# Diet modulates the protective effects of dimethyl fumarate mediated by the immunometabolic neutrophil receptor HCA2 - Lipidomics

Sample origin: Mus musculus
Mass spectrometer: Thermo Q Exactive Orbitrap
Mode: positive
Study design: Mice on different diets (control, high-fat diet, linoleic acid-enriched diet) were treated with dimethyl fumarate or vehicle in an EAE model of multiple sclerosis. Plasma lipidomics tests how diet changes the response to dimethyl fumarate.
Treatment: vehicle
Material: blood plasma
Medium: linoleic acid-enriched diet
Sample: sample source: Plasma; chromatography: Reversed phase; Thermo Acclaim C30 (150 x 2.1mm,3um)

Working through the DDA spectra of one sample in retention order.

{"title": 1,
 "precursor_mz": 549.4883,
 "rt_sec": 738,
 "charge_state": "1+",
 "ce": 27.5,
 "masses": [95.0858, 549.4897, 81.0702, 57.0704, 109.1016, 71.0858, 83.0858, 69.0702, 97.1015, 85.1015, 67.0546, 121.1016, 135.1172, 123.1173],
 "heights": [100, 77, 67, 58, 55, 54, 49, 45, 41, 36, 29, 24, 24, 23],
 "ion": ["C7H11+", "C35H65O4+ precursor", "C6H9+", "C4H9+", "C8H13+", "C5H11+", "C6H11+", "C5H9+", "C7H13+", "C6H13+", "C5H7+", "C9H13+", "C10H15+", "C9H15+"]}
-> Ion formula C35H65O4+; adduct and structure open. (p = 1.00)

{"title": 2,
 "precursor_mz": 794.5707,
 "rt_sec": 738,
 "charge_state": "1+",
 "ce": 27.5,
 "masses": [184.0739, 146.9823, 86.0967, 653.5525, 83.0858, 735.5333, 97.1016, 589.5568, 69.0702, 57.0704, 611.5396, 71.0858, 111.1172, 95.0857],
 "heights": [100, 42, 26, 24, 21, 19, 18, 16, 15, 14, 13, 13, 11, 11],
 "ion": ["C5H15NO4P+", "", "C5H12N+", "C43H73O4+", "C6H11+", "C43H76O7P+ (C2H5NO lost)", "C7H13+", "C39H73O3+", "C5H9+", "C4H9+", "C41H71O3+", "C5H11+", "C8H15+", "C7H11+"]}
-> Ion formula C45H81NO8P+; adduct and structure open. (p = 0.90)

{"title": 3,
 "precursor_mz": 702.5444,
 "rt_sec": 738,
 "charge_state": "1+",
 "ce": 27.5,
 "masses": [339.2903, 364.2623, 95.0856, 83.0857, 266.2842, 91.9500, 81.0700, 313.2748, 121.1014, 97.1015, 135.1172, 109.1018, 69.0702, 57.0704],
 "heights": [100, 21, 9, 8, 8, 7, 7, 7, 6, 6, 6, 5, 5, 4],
 "ion": ["C21H39O3+", "", "C7H11+", "C6H11+", "C18H36N+", "", "C6H9+", "C19H37O3+", "C9H13+", "C7H13+", "C10H15+", "C8H13+", "C5H9+", "C4H9+"]}
-> Ion formula C39H77NO7P+; adduct and structure open. (p = 0.99)

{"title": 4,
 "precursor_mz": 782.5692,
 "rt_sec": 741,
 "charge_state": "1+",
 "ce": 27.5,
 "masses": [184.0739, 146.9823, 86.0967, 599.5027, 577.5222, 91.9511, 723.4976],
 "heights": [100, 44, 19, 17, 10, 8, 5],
 "ion": ["", "C2H5NaO4P+", "C5H12N+", "", "", "", "C39H73NaO8P+ (C3H9N lost)"]}
-> Ion formula C42H82NNaO8P+; adduct and structure open. (p = 0.95)

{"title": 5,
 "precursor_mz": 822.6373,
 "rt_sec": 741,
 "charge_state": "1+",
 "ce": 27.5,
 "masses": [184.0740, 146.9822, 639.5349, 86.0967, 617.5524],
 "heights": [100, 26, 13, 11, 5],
 "ion": ["C5H15NO4P+", "", "", "C5H12N+", "C40H73O4+"]}
-> Ion C48H89NO7P+, likely [M+H]+ of C48H88NO7P; structure open. (p = 0.96)

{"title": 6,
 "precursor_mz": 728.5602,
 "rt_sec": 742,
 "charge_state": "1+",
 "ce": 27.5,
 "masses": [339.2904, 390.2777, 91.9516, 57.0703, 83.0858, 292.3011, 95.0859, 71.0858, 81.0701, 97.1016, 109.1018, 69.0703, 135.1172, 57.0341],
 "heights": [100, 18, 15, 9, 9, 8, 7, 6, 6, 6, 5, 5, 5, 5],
 "ion": ["C21H39O3+", "", "", "C4H9+", "C6H11+", "C20H38N+", "C7H11+", "C5H11+", "C6H9+", "C7H13+", "C8H13+", "C5H9+", "C10H15+", "C3H5O+"]}
-> Ion C41H79NO7P+, likely [M+H]+ of C41H78NO7P; structure open. Likely class: Glycerophospholipids. (p = 0.93)

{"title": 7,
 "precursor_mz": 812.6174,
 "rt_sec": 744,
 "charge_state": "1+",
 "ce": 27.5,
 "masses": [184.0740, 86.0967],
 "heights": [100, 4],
 "ion": ["C5H15NO4P+", "C5H12N+"]}
-> Lipid PC 38:3 (C46H86NO8P, [M+H]+); chains and positions are not fixed. (p = 0.96)

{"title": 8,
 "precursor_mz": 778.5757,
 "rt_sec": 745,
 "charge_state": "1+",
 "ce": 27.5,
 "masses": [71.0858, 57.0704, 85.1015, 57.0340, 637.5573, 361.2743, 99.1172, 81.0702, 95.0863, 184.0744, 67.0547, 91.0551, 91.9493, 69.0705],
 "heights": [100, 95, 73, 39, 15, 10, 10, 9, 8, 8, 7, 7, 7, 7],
 "ion": ["C5H11+", "C4H9+", "C6H13+", "C3H5O+", "C43H73O3+", "C23H37O3+", "C7H15+", "C6H9+", "C7H11+", "C5H15NO4P+", "C5H7+", "C7H7+", "", "C5H9+"]}
-> Ion formula C45H81NO7P+; adduct and structure open. (p = 0.91)

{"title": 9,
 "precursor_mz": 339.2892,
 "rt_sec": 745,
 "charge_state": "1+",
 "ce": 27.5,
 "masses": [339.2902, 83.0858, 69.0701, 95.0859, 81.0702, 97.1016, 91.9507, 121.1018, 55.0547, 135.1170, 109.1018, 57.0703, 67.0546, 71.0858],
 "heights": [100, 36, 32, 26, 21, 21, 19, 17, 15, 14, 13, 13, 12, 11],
 "ion": ["C21H39O3+ precursor", "C6H11+", "C5H9+", "C7H11+", "C6H9+", "C7H13+", "", "C9H13+", "C4H7+", "C10H15+", "C8H13+", "C4H9+", "C5H7+", "C5H11+"]}
-> Ion formula C21H39O3+; adduct and structure open. May be an in-source fragment. (p = 1.00)

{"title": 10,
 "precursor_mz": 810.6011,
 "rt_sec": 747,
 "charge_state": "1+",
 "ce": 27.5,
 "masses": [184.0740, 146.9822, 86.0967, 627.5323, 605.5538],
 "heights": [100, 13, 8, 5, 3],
 "ion": ["C5H15NO4P+", "", "C5H12N+", "", ""]}
-> Lipid PC 38:4 (C46H84NO8P, [M+H]+); chains and positions are not fixed. (p = 0.98)

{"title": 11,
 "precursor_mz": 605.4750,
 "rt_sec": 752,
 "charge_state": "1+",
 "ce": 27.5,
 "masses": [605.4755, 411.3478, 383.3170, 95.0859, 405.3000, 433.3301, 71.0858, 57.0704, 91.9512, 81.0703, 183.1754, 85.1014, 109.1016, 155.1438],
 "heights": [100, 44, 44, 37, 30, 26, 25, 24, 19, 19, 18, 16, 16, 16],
 "ion": ["C35H66NaO6+ precursor", "", "", "C7H11+", "C23H42NaO4+", "C25H46NaO4+", "C5H11+", "C4H9+", "", "C6H9+", "C12H23O+", "C6H13+", "C8H13+", "C10H19O+"]}
-> Ion C35H66NaO6+, likely [M+Na]+ of C35H66O6; structure open. (p = 0.98)

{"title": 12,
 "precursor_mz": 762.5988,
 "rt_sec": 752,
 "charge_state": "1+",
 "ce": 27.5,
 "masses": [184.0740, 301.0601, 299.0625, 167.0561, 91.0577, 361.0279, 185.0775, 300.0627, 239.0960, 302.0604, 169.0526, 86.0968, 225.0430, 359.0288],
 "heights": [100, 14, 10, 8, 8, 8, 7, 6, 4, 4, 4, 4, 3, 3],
 "ion": ["C5H15NO4P+", "", "", "", "", "", "", "", "", "", "", "", "", ""]}
-> Lipid PC 34:0 (C42H84NO8P, [M+H]+); chains and positions are not fixed. (p = 0.92)

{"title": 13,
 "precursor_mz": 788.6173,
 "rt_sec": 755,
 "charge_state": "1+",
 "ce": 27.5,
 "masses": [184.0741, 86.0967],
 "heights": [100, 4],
 "ion": ["C5H15NO4P+", ""]}
-> phosphatidylcholine; PC 36:1; C44H86NO8P; [M+H]+.

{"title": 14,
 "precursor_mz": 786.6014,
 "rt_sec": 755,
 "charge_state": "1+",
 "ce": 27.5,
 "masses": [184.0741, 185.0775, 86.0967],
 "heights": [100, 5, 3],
 "ion": ["C5H15NO4P+", "", ""]}
-> [M+H]+ of PC 36:2, C44H84NO8P (rule-based lipid annotation).

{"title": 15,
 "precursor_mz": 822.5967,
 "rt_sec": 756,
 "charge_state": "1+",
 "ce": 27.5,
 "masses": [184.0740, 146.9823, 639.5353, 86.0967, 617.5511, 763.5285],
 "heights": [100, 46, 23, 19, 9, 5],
 "ion": ["", "C2H5NaO4P+", "", "C5H12N+", "", "C42H77NaO8P+ (C3H9N lost)"]}
-> Ion formula C45H86NNaO8P+; adduct and structure open. This ion alone may not settle the call. (p = 0.94)

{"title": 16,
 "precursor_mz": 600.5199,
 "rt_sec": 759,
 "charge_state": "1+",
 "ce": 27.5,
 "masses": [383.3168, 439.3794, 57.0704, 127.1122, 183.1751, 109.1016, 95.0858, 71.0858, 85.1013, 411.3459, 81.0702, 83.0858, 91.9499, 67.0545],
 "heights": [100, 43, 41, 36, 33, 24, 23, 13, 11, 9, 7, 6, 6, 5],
 "ion": ["C23H43O4+", "C27H51O4+", "C4H9+", "C8H15O+", "C12H23O+", "C8H13+", "C7H11+", "C5H11+", "C6H13+", "C25H47O4+", "C6H9+", "C6H11+", "", "C5H7+"]}
-> Lipid: TG 32:0 (C35H66O6, [M+NH4]+).

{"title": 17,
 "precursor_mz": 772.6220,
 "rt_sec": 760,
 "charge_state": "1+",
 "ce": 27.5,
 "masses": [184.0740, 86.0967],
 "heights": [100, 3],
 "ion": ["C5H15NO4P+", ""]}
-> Lipid: PC O-36:2 (C44H86NO7P, [M+H]+).

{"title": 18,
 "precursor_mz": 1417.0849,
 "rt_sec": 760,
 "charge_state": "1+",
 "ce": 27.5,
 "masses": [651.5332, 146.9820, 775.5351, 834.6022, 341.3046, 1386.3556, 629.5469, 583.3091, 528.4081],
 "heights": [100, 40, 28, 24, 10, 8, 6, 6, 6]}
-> No confident match or formula.

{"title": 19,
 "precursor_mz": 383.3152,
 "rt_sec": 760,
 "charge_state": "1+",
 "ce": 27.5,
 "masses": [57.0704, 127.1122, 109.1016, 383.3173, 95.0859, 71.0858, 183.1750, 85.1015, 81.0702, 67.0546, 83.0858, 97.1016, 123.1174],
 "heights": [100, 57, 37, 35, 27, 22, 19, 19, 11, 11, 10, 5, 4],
 "ion": ["C4H9+", "C8H15O+", "C8H13+", "C23H43O4+ precursor", "C7H11+", "C5H11+", "C12H23O+", "C6H13+", "C6H9+", "C5H7+", "C6H11+", "C7H13+", "C9H15+"]}
-> Best ion formula, uncertain: C23H43O4+.

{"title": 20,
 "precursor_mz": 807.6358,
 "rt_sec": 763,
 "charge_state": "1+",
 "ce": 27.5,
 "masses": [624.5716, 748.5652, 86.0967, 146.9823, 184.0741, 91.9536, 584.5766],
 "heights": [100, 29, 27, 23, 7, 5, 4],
 "ion": ["", "C42H80NNaO6P+ (C3H9N lost)", "C5H12N+", "C2H5NaO4P+", "", "", ""]}
-> Lipid SM 40:2;O2 (C45H89N2O6P, [M+Na]+); chains and positions are not fixed. (p = 0.94)

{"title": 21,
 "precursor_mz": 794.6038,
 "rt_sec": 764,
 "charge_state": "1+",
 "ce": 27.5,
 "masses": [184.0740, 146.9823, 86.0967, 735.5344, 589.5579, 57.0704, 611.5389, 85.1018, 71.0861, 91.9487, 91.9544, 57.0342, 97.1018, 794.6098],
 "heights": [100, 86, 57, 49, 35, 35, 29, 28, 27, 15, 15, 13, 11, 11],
 "ion": ["", "C2H5NaO4P+", "C5H12N+", "C41H77NaO7P+ (C3H9N lost)", "", "C4H9+", "", "C6H13+", "C5H11+", "", "", "C3H5O+", "C7H13+", "C44H86NNaO7P+ precursor"]}
-> Ion formula C44H86NNaO7P+; adduct and structure open. Likely class: Glycerophospholipids. (p = 0.93)

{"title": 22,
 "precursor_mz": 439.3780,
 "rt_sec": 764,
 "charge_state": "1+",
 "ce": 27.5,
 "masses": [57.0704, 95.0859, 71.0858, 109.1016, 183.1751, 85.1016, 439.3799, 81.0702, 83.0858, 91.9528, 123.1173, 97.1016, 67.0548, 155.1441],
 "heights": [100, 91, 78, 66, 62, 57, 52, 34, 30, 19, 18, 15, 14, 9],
 "ion": ["C4H9+", "C7H11+", "C5H11+", "C8H13+", "C12H23O+", "C6H13+", "C27H51O4+ precursor", "C6H9+", "C6H11+", "", "C9H15+", "C7H13+", "C5H7+", "C10H19O+"]}
-> Ion C27H51O4+, likely [M+H-H2O]+ of C27H52O5; structure open. (p = 0.93)

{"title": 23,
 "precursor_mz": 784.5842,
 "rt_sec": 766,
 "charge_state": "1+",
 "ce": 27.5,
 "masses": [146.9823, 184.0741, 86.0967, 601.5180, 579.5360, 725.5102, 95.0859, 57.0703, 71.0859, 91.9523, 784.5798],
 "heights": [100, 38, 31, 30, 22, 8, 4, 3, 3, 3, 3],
 "ion": ["C2H5NaO4P+", "", "C5H12N+", "", "", "C39H75NaO8P+ (C3H9N lost)", "C7H11+", "", "C5H11+", "", "C42H84NNaO8P+ precursor"]}
-> C42H84NO8P, [M+Na]+: PC 34:0 or an isomer (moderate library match). Sum composition; the individual chains are not resolved.

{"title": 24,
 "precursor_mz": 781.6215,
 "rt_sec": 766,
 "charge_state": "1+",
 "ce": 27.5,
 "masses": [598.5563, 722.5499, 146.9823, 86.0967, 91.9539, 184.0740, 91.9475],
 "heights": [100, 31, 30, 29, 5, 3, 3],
 "ion": ["", "C40H78NNaO6P+ (C3H9N lost)", "C2H5NaO4P+", "C5H12N+", "", "", ""]}
-> Ion C43H87N2NaO6P+, likely [M+Na]+ of C43H87N2O6P; structure open. (p = 0.97)

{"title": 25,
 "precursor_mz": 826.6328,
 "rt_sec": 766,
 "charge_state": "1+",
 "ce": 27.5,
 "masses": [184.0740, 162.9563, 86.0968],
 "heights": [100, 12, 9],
 "ion": ["C5H15NO4P+", "", "C5H12N+"]}
-> Ion formula C47H89NO8P+; adduct and structure open. (p = 0.91)

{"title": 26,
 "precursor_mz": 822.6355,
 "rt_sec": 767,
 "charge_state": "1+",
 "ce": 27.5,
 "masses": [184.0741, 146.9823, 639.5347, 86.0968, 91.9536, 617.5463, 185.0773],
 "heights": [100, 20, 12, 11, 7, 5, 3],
 "ion": ["C5H15NO4P+", "", "", "C5H12N+", "", "", ""]}
-> Ion C48H89NO7P+, likely [M+H]+ of C48H88NO7P; structure open. Likely class: Glycerophospholipids. (p = 0.95)

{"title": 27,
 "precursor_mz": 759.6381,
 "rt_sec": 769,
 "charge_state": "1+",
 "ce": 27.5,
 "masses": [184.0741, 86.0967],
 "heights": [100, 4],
 "ion": ["C5H15NO4P+", ""]}
-> Level 3: SM 38:1;O2 | C43H87N2O6P | [M+H]+.

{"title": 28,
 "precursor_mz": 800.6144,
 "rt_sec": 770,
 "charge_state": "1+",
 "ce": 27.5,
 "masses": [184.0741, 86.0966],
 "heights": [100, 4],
 "ion": ["C5H15NO4P+", ""]}
-> Ion C45H87NO8P+, likely [M+H]+ of C45H86NO8P; structure open. Likely class: Glycerophospholipids. (p = 1.00)

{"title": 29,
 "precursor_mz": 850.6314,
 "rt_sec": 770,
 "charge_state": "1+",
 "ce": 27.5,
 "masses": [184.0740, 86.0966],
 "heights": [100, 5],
 "ion": ["C5H15NO4P+", "C5H12N+"]}
-> Ion formula C49H89NO8P+; adduct and structure open. (p = 0.98)

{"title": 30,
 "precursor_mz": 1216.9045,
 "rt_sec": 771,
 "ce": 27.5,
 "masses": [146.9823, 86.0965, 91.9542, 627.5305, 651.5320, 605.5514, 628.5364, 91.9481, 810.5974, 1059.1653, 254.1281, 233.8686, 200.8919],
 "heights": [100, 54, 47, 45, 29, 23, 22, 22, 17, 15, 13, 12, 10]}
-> Unassigned.

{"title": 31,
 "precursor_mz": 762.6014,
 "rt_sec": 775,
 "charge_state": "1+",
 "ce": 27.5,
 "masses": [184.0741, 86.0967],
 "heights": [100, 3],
 "ion": ["C5H15NO4P+", ""]}
-> Ion C42H85NO8P+, likely [M+H]+ of C42H84NO8P; structure open. Likely class: Glycerophospholipids. (p = 0.99)

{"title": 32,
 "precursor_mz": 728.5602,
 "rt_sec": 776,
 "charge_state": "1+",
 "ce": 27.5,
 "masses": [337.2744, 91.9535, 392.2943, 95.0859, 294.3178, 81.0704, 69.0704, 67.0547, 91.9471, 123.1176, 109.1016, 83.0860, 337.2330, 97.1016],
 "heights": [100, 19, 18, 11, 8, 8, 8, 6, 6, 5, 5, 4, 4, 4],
 "ion": ["C21H37O3+", "", "", "C7H11+", "C20H40N+", "C6H9+", "C5H9+", "C5H7+", "", "C9H15+", "C8H13+", "C6H11+", "", ""]}
-> Ion formula C41H79NO7P+; adduct and structure open. Likely class: Glycerophospholipids. (p = 1.00)

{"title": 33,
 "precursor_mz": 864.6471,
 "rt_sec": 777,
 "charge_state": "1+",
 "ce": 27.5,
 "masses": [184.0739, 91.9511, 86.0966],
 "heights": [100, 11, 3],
 "ion": ["C5H15NO4P+", "", ""]}
-> phosphatidylcholine; PC 42:5; C50H90NO8P; [M+H]+.
